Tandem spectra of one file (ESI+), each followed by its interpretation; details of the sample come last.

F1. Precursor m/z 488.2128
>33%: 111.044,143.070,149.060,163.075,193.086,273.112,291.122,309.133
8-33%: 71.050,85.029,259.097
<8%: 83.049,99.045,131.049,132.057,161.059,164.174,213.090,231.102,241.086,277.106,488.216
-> Ion C22H34NO11+, likely [M+NH4]+ of C22H30O11; structure open. Estimated probability 0.99. Observed at 288 s.
Annotated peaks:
  71.050: C4H7O+
  83.049: C5H7O+
  85.029: C4H5O2+
  111.044: C6H7O2+
  131.049: C9H7O+
  143.070: C7H11O3+
  149.060: C9H9O2+
  161.059: C10H9O2+
  163.075: C10H11O2+
  193.086: C11H13O3+
  213.090: C14H13O2+
  231.102: C14H15O3+
  241.086: C15H13O3+
  259.097: C15H15O4+
  277.106: C15H17O5+
  291.122: C16H19O5+
  309.133: C16H21O6+
  488.216: C22H34NO11+ (precursor)

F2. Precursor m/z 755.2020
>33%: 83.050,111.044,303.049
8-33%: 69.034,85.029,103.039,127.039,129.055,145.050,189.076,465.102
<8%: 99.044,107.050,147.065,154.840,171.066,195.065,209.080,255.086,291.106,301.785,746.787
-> Ion C33H39O20+, likely [M+H]+ of C33H38O20; structure open. Estimated probability 0.99. Observed at 289 s.
Annotated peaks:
  69.034: C4H5O+
  83.050: C5H7O+
  85.029: C4H5O2+
  99.044: C5H7O2+
  103.039: C4H7O3+
  111.044: C6H7O2+
  127.039: C6H7O3+
  129.055: C6H9O3+
  145.050: C6H9O4+
  147.065: C6H11O4+
  171.066: C8H11O4+
  189.076: C8H13O5+
  255.086: C12H15O6+
  291.106: C12H19O8+
  303.049: C15H11O7+
  465.102: C21H21O12+

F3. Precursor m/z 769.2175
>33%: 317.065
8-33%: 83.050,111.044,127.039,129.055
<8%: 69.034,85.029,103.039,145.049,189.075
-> The ion is C34H41O20+. Estimated probability 0.98. Observed at 291 s.
Annotated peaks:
  83.050: C5H7O+
  85.029: C4H5O2+
  103.039: C4H7O3+
  111.044: C6H7O2+
  127.039: C6H7O3+
  129.055: C6H9O3+
  145.049: C6H9O4+
  189.075: C8H13O5+
  317.065: C16H13O7+

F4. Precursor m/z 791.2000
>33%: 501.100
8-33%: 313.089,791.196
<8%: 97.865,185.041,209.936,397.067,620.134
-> The ion is C34H40NaO20+. Class: Flavonoids. Estimated probability 0.97. Observed at 291 s.
Annotated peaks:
  313.089: C12H18NaO8+
  501.100: C22H22NaO12+
  791.196: C34H40NaO20+ (precursor)

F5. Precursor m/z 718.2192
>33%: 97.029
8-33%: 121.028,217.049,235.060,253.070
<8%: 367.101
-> Ion C30H40NO19+, likely [M+NH4]+ of C30H36O19; structure open. Class: Organooxygen compounds. Estimated probability 0.97. Observed at 294 s.
Annotated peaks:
  97.029: C5H5O2+
  121.028: C7H5O2+
  217.049: C12H9O4+
  235.060: C12H11O5+
  253.070: C12H13O6+
  367.101: C17H19O9+

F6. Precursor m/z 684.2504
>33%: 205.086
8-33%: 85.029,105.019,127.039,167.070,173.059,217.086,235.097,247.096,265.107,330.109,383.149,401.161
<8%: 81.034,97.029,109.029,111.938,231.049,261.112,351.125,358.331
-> Ion C31H42NO16+, likely [M+NH4]+ of C31H38O16; structure open. Class: Lignan glycosides. Estimated probability 0.99. Observed at 294 s.
Ranked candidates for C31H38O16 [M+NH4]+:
  COc1cc(C2OCC3C(c4cc(OC)c(OC5OC(COC(=O)CC(=O)O)C(O)C(O)C5O)c(OC)c4)OCC23)cc(OC)c1O (in silico) 22%
  none of these 78%
Annotated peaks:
  81.034: C5H5O+
  85.029: C4H5O2+
  97.029: C5H5O2+
  105.019: C3H5O4+
  109.029: C6H5O2+
  127.039: C6H7O3+
  167.070: C9H11O3+
  173.059: C11H9O2+
  205.086: C12H13O3+
  217.086: C13H13O3+
  231.049: C9H11O7+
  235.097: C13H15O4+
  247.096: C14H15O4+
  261.112: C15H17O4+
  265.107: C14H17O5+
  330.109: C18H18O6+•
  351.125: C21H19O5+
  383.149: C22H23O6+
  401.161: C22H25O7+

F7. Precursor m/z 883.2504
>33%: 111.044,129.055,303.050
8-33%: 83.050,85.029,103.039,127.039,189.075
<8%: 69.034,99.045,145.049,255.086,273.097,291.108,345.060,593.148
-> Ion C39H47O23+, likely [M+H]+ of C39H46O23; structure open. Class: Flavonoids. Estimated probability 0.93. Observed at 298 s.
Annotated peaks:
  69.034: C4H5O+
  83.050: C5H7O+
  85.029: C4H5O2+
  99.045: C5H7O2+
  103.039: C4H7O3+
  111.044: C6H7O2+
  127.039: C6H7O3+
  129.055: C6H9O3+
  145.049: C6H9O4+
  189.075: C8H13O5+
  273.097: C12H17O7+
  303.050: C15H11O7+
  345.060: C17H13O8+

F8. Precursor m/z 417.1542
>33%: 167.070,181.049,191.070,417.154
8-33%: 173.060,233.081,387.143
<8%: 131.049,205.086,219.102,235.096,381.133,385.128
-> The ion is C22H25O8+. Class: Furanoid lignans. Estimated probability 1.00. Observed at 299 s.
Annotated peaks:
  167.070: C9H11O3+
  173.060: C11H9O2+
  181.049: C9H9O4+
  191.070: C11H11O3+
  205.086: C12H13O3+
  233.081: C13H13O4+
  235.096: C13H15O4+
  385.128: C21H21O7+ loss of CH4O
  387.143: C21H23O7+ loss of CH2O
  417.154: C22H25O8+ (precursor)

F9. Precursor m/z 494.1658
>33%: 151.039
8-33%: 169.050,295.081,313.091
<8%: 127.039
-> Ion C23H28NO11+, likely [M+NH4]+ of C23H24O11; structure open. Estimated probability 0.92. Observed at 302 s.
Ranked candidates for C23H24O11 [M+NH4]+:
  COc1cc(C(=O)OCC2OC(Oc3ccccc3C=CC(=O)O)C(O)C(O)C2O)ccc1O (in silico) 13%
  none of these 87%
Annotated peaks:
  151.039: C8H7O3+
  169.050: C8H9O4+
  295.081: C14H15O7+
  313.091: C14H17O8+

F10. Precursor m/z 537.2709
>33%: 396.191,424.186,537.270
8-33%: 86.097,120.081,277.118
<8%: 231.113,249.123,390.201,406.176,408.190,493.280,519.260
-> Ion C29H37N4O6+, likely [M+H]+ of C29H36N4O6; structure open. Estimated probability 0.93. Observed at 304 s.
Annotated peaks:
  86.097: C5H12N+
  120.081: C8H10N+
  231.113: C13H15N2O2+
  249.123: C13H17N2O3+
  277.118: C14H17N2O4+
  390.201: C20H28N3O5+
  396.191: C22H26N3O4+
  406.176: C23H24N3O4+
  424.186: C23H26N3O5+
  537.270: C29H37N4O6+ (precursor)

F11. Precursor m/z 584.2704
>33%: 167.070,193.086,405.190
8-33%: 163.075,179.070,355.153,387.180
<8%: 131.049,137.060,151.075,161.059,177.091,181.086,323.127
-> Ion C28H42NO12+, likely [M+NH4]+ of C28H38O12; structure open. Estimated probability 0.99. Observed at 304 s.
Annotated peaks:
  151.075: C9H11O2+
  161.059: C10H9O2+
  163.075: C10H11O2+
  167.070: C9H11O3+
  177.091: C11H13O2+
  179.070: C10H11O3+
  181.086: C10H13O3+
  193.086: C11H13O3+
  387.180: C22H27O6+
  405.190: C22H29O7+

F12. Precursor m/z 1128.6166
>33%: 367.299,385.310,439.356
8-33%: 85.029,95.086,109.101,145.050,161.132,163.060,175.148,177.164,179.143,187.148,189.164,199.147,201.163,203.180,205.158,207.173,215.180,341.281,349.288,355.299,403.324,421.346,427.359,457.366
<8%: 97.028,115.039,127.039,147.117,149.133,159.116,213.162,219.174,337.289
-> Ion C53H94NO24+, likely [M+NH4]+ of C53H90O24; structure open. Estimated probability 0.99. Observed at 304 s.
Annotated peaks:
  85.029: C4H5O2+
  95.086: C7H11+
  97.028: C5H5O2+
  109.101: C8H13+
  115.039: C5H7O3+
  127.039: C6H7O3+
  145.050: C6H9O4+
  147.117: C11H15+
  149.133: C11H17+
  159.116: C12H15+
  161.132: C12H17+
  163.060: C6H11O5+
  175.148: C13H19+
  177.164: C13H21+
  179.143: C12H19O+
  187.148: C14H19+
  189.164: C14H21+
  199.147: C15H19+
  201.163: C15H21+
  203.180: C15H23+
  205.158: C14H21O+
  215.180: C16H23+
  219.174: C15H23O+
  337.289: C25H37+
  349.288: C26H37+
  355.299: C25H39O+
  367.299: C26H39O+
  385.310: C26H41O2+
  403.324: C29H41N+•
  421.346: C30H45O+
  427.359: C29H47O2+
  439.356: C30H47O2+
  457.366: C30H49O3+

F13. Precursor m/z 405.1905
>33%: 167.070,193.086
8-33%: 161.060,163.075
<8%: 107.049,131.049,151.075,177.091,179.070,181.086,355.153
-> The ion is C22H29O7+. Estimated probability 1.00. Observed at 305 s.
Annotated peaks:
  131.049: C9H7O+
  161.060: C10H9O2+
  163.075: C10H11O2+
  167.070: C9H11O3+
  179.070: C10H11O3+
  181.086: C10H13O3+
  193.086: C11H13O3+
  355.153: C21H23O5+ loss of CH6O2

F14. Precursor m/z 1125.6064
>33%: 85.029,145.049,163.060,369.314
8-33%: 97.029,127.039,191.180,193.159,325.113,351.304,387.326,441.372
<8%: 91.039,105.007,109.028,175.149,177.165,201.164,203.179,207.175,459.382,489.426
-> Level 3: C54H92O24 | [M+H]+ | Mogroside IV or isomer | CC(CCC(OC1OC(CO)C(O)C(O)C1OC1OC(CO)C(O)C(O)C1O)C(C)(C)O)C1CCC2(C)C3CC=C4C(CCC(OC5OC(COC6OC(CO)C(O)C(O)C6O)C(O)C(O)C5O)C4(C)C)C3(C)C(O)CC12C Alternative with the same formula: Mogroside IV-A (CC(CCC(OC1OC(COC2OC(CO)C(O)C(O)C2O)C(O)C(O)C1O)C(C)(C)O)C1CCC2(C)C3CC=C4C(CCC(OC5OC(COC6OC(CO)C(O)C(O)C6O)C(O)C(O)C5O)C4(C)C)C3(C)C(O)CC12C). Class: Lipids and lipid-like molecules / Steroids and steroid derivatives. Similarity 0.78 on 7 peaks. Observed at 309 s.
Annotated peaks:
  85.029: C4H5O2+
  127.039: C6H7O3+
  145.049: C6H9O4+
  163.060: C6H11O5+
  325.113: C12H21O10+
  441.372: C30H49O2+

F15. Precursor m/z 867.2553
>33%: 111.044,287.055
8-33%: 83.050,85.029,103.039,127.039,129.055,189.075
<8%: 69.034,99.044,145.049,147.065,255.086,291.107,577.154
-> Ion C39H47O22+, likely [M+H]+ of C39H46O22; structure open. Estimated probability 0.96. Observed at 310 s.
Annotated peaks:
  69.034: C4H5O+
  83.050: C5H7O+
  85.029: C4H5O2+
  103.039: C4H7O3+
  111.044: C6H7O2+
  127.039: C6H7O3+
  129.055: C6H9O3+
  145.049: C6H9O4+
  189.075: C8H13O5+
  287.055: C15H11O6+

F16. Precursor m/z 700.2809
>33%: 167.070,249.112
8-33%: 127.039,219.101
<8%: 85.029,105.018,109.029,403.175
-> Ion C32H46NO16+, likely [M+NH4]+ of C32H42O16; structure open. Class: Lignan glycosides. Estimated probability 0.99. Observed at 311 s.
Annotated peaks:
  85.029: C4H5O2+
  109.029: C6H5O2+
  127.039: C6H7O3+
  167.070: C9H11O3+
  219.101: C13H15O3+
  249.112: C14H17O4+

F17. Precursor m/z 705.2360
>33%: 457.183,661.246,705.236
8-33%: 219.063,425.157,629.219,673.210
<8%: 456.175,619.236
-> Ion C32H42NaO16+, likely [M+Na]+ of C32H42O16; structure open. Class: Lignan glycosides. Estimated probability 0.98. Observed at 311 s.
Annotated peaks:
  219.063: C10H12NaO4+
  425.157: C22H26NaO7+
  457.183: C23H30NaO8+
  619.236: C29H40NaO13+ loss of C3H2O3
  629.219: C30H38NaO13+ loss of C2H4O3
  661.246: C31H42NaO14+ loss of CO2
  673.210: C31H38NaO15+ loss of CH4O
  705.236: C32H42NaO16+ (precursor)

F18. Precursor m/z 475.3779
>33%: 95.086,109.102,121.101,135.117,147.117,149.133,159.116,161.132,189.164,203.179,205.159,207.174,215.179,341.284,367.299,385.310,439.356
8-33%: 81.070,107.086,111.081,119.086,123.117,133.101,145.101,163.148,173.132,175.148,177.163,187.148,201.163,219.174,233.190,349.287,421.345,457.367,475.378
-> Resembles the [M+H-H2O]+ spectrum of Protopanaxatriol (CC(C)=CCCC(C)(O)C1CCC2(C)C1C(O)CC1C3(C)CCC(O)C(C)(C)C3C(O)CC12C, m/z 459.3833); the precursor differs by +O. That gives C30H51O4+. Treat the relationship as a lead only. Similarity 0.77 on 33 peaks. Observed at 313 s.
Annotated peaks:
  81.070: C6H9+
  95.086: C7H11+
  107.086: C8H11+
  109.102: C8H13+
  111.081: C7H11O+
  119.086: C9H11+
  121.101: C9H13+
  123.117: C9H15+
  133.101: C10H13+
  135.117: C10H15+
  145.101: C11H13+
  147.117: C11H15+
  149.133: C11H17+
  159.116: C12H15+
  161.132: C12H17+
  163.148: C12H19+
  173.132: C13H17+
  175.148: C13H19+
  177.163: C13H21+
  187.148: C14H19+
  189.164: C14H21+
  201.163: C15H21+
  203.179: C15H23+
  205.159: C14H21O+
  207.174: C14H23O+
  215.179: C16H23+
  219.174: C15H23O+
  233.190: C16H25O+
  421.345: C30H45O+ loss of 3 H2O
  439.356: C30H47O2+ loss of 2 H2O
  457.367: C30H49O3+ loss of H2O
  475.378: C30H51O4+ (precursor)

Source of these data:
Organism or sample type: Asplenium musifolium
Mass spectrometer: Orbitrap Fusion
Study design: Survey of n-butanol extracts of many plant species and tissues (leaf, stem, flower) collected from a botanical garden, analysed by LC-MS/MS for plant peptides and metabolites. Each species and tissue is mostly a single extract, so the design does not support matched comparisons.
Material: stem
Setting: botanical garden, adult live plants
Title: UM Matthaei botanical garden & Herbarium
